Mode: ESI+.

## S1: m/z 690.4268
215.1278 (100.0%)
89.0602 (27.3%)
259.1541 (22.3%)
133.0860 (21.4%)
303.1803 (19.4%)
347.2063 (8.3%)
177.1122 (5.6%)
Ion C31H64NO15+, likely [M+NH4]+ of C31H60O15; structure open. Estimated probability 0.99. Eluted at 5.8 min.
Assigned peaks: 89.0602: C4H9O2+; 133.0860: C6H13O3+; 177.1122: C8H17O4+; 215.1278: C11H19O4+; 259.1541: C13H23O5+; 303.1803: C15H27O6+; 347.2063: C17H31O7+
Ranked candidates for C31H60O15 [M+NH4]+: O=C(O)CCCCCCCC(=O)OCCOCCOCCOCCOCCOCCOCCOCCOCCOCCOCCO (in silico), p=20%; something else, p=80%

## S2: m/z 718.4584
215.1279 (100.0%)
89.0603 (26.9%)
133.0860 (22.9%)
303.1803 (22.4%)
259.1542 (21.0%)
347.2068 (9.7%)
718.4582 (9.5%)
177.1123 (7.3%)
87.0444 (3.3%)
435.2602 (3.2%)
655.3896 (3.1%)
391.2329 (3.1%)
Ion C33H68NO15+, likely [M+NH4]+ of C33H64O15; structure open. Estimated probability 0.93. Eluted at 5.8 min.
Assigned peaks: 89.0603: C4H9O2+; 133.0860: C6H13O3+; 177.1123: C8H17O4+; 215.1279: C11H19O4+; 259.1542: C13H23O5+; 303.1803: C15H27O6+; 347.2068: C17H31O7+; 718.4582: C33H68NO15+ precursor

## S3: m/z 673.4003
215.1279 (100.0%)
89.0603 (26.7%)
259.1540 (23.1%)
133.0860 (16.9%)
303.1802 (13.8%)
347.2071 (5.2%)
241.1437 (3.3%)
The ion is C31H61O15+. Estimated probability 0.97. Eluted at 5.8 min.
Assigned peaks: 89.0603: C4H9O2+; 133.0860: C6H13O3+; 215.1279: C11H19O4+; 259.1540: C13H23O5+; 303.1802: C15H27O6+; 347.2071: C17H31O7+

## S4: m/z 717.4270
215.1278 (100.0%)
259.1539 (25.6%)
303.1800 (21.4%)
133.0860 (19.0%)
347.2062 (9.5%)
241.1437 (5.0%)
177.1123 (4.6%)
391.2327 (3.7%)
Ion C33H65O16+, likely [M+H]+ of C33H64O16; structure open. Estimated probability 0.97. Eluted at 5.8 min.
Assigned peaks: 133.0860: C6H13O3+; 177.1123: C8H17O4+; 215.1278: C11H19O4+; 241.1437: C13H21O4+; 259.1539: C13H23O5+; 303.1800: C15H27O6+; 347.2062: C17H31O7+
Ranked candidates for C33H64O16 [M+H]+: O=C(O)CCCCCCCC(=O)OCCOCCOCCOCCOCCOCCOCCOCCOCCOCCOCCOCCO (in silico), p=21%; something else, p=79%

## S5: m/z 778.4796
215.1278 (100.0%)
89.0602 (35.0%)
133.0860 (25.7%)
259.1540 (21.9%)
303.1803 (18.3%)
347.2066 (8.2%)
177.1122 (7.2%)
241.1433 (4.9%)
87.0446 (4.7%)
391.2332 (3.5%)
Ion C35H72NO17+, likely [M+NH4]+ of C35H68O17; structure open. Estimated probability 0.99. Eluted at 5.8 min.
Assigned peaks: 87.0446: C4H7O2+; 89.0602: C4H9O2+; 133.0860: C6H13O3+; 177.1122: C8H17O4+; 215.1278: C11H19O4+; 241.1433: C13H21O4+; 259.1540: C13H23O5+; 303.1803: C15H27O6+; 347.2066: C17H31O7+
Ranked candidates for C35H68O17 [M+NH4]+: O=C(O)CCCCCCCC(=O)OCCOCCOCCOCCOCCOCCOCCOCCOCCOCCOCCOCCOCCO (in silico), p=22%; something else, p=78%

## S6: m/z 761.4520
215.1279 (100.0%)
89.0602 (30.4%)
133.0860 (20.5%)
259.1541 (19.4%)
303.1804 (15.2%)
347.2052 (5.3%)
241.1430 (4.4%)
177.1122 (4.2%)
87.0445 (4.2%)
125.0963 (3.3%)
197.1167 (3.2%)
The ion is C35H69O17+. Estimated probability 0.94. Eluted at 5.8 min.
Assigned peaks: 87.0445: C4H7O2+; 89.0602: C4H9O2+; 133.0860: C6H13O3+; 177.1122: C8H17O4+; 215.1279: C11H19O4+; 241.1430: C13H21O4+; 259.1541: C13H23O5+; 303.1804: C15H27O6+

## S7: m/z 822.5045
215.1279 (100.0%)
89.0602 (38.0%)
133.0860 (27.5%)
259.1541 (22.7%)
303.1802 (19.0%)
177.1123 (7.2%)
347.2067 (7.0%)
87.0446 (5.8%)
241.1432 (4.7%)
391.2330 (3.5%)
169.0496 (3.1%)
Ion C37H76NO18+, likely [M+NH4]+ of C37H72O18; structure open. Estimated probability 0.95. Eluted at 5.8 min.
Assigned peaks: 87.0446: C4H7O2+; 89.0602: C4H9O2+; 133.0860: C6H13O3+; 177.1123: C8H17O4+; 215.1279: C11H19O4+; 241.1432: C13H21O4+; 259.1541: C13H23O5+; 303.1802: C15H27O6+; 347.2067: C17H31O7+
Ranked candidates for C37H72O18 [M+NH4]+: O=C(O)CCCCCCCC(=O)OCCOCCOCCOCCOCCOCCOCCOCCOCCOCCOCCOCCOCCOCCO (in silico), p=17%; something else, p=83%

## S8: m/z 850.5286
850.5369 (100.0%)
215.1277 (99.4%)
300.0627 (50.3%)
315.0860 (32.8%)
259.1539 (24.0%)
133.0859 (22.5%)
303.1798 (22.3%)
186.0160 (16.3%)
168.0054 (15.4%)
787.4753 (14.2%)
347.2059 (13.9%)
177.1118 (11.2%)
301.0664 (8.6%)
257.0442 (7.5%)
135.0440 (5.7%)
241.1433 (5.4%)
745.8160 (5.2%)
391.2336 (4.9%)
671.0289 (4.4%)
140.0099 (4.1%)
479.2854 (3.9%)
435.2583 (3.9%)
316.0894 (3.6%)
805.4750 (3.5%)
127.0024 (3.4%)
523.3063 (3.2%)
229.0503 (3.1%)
Unassigned. Eluted at 5.9 min.

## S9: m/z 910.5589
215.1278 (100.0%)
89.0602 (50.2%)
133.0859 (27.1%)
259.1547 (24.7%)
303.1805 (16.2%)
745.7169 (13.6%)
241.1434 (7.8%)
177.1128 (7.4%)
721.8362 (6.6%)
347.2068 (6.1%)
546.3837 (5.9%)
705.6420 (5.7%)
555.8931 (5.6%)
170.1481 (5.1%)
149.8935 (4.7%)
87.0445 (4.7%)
Ion C41H84NO20+, likely [M+NH4]+ of C41H80O20; structure open. Estimated probability 0.92. Eluted at 5.9 min.
Assigned peaks: 87.0445: C4H7O2+; 89.0602: C4H9O2+; 133.0859: C6H13O3+; 177.1128: C8H17O4+; 215.1278: C11H19O4+; 241.1434: C13H21O4+; 259.1547: C13H23O5+; 303.1805: C15H27O6+; 347.2068: C17H31O7+
Ranked candidates for C41H80O20 [M+NH4]+: O=C(O)CCCCCCCC(=O)OCCOCCOCCOCCOCCOCCOCCOCCOCCOCCOCCOCCOCCOCCOCCOCCO (in silico), p=20%; something else, p=80%

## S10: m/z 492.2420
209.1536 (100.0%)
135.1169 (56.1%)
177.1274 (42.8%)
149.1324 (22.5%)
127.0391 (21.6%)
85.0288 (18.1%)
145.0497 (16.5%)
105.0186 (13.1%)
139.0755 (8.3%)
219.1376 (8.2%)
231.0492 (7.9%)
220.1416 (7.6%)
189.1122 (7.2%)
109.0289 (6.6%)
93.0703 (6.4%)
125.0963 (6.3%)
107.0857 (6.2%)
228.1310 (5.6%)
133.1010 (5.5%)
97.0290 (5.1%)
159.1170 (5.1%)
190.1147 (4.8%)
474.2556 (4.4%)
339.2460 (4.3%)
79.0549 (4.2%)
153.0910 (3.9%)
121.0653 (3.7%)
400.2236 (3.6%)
Ion C22H38NO11+, likely [M+NH4]+ of C22H34O11; structure open. Estimated probability 0.97. Eluted at 6.0 min.
Assigned peaks: 79.0549: C6H7+; 85.0288: C4H5O2+; 93.0703: C7H9+; 97.0290: C5H5O2+; 105.0186: C3H5O4+; 107.0857: C8H11+; 109.0289: C6H5O2+; 125.0963: C8H13O+; 127.0391: C6H7O3+; 133.1010: C10H13+; 135.1169: C10H15+; 139.0755: C8H11O2+; 145.0497: C6H9O4+; 149.1324: C11H17+; 159.1170: C12H15+; 177.1274: C12H17O+; 189.1122: C9H17O4+; 209.1536: C13H21O2+; 219.1376: C14H19O2+; 231.0492: C9H11O7+
Ranked candidates for C22H34O11 [M+NH4]+: CCC=CCC1C(CC(=O)OC)CCC1OC1OC(COC(=O)CC(=O)O)C(O)C(O)C1O (in silico), p=15%; something else, p=85%

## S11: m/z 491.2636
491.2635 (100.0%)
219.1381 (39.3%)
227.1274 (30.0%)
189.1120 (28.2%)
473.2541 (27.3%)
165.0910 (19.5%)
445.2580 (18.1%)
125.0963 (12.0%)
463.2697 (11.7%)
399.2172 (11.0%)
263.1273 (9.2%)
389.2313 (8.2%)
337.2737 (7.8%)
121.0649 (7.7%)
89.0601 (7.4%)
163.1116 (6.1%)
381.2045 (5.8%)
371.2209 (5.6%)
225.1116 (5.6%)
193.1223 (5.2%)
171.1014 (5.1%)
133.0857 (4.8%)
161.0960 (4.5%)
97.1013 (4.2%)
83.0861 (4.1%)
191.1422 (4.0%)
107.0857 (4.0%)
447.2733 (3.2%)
Tentative composition C27H39O8+. Estimated probability 0.77. Eluted at 6.0 min.
Assigned peaks: 83.0861: C6H11+; 97.1013: C7H13+; 107.0857: C8H11+; 121.0649: C8H9O+; 125.0963: C8H13O+; 161.0960: C11H13O+; 163.1116: C11H15O+; 165.0910: C10H13O2+; 171.1014: C9H15O3+; 189.1120: C9H17O4+; 193.1223: C12H17O2+; 219.1381: C14H19O2+; 225.1116: C12H17O4+; 227.1274: C12H19O4+; 263.1273: C15H19O4+; 371.2209: C23H31O4+ loss of C4H8O4; 399.2172: C24H31O5+ loss of C3H8O3; 445.2580: C26H37O6+ loss of CH2O2; 447.2733: C26H39O6+ loss of CO2; 463.2697: C26H39O7+ loss of CO; 473.2541: C27H37O7+ loss of H2O; 491.2635: C27H39O8+ precursor

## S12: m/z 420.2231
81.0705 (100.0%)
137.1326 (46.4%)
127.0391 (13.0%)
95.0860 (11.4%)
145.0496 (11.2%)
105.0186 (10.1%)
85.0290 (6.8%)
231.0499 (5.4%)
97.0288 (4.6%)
Ion C19H34NO9+, likely [M+NH4]+ of C19H30O9; structure open. Estimated probability 0.98. Eluted at 6.0 min.
Assigned peaks: 81.0705: C6H9+; 85.0290: C4H5O2+; 95.0860: C7H11+; 97.0288: C5H5O2+; 105.0186: C3H5O4+; 127.0391: C6H7O3+; 137.1326: C10H17+; 145.0496: C6H9O4+; 231.0499: C9H11O7+ loss of C10H23NO2
Ranked candidates for C19H30O9 [M+NH4]+: C=CC(C)(CCC=C(C)C)OC1OC(COC(=O)CC(=O)O)C(O)C(O)C1O, p=44%; CC(C)=CCCC(C)=CCOC1OC(COC(=O)CC(=O)O)C(O)C(O)C1O, p=33%; something else, p=23%

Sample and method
Species: Kerria japonica
Acquired on: Orbitrap Fusion
Preparation in this study: Methanolic extracts of plant tissue analysed on an Orbitrap Fusion mass spectrometer.
Run details: extract: methanol; method: Orbitrap Fusion; material: leaf
Dataset: Moroidin producing plant extracts
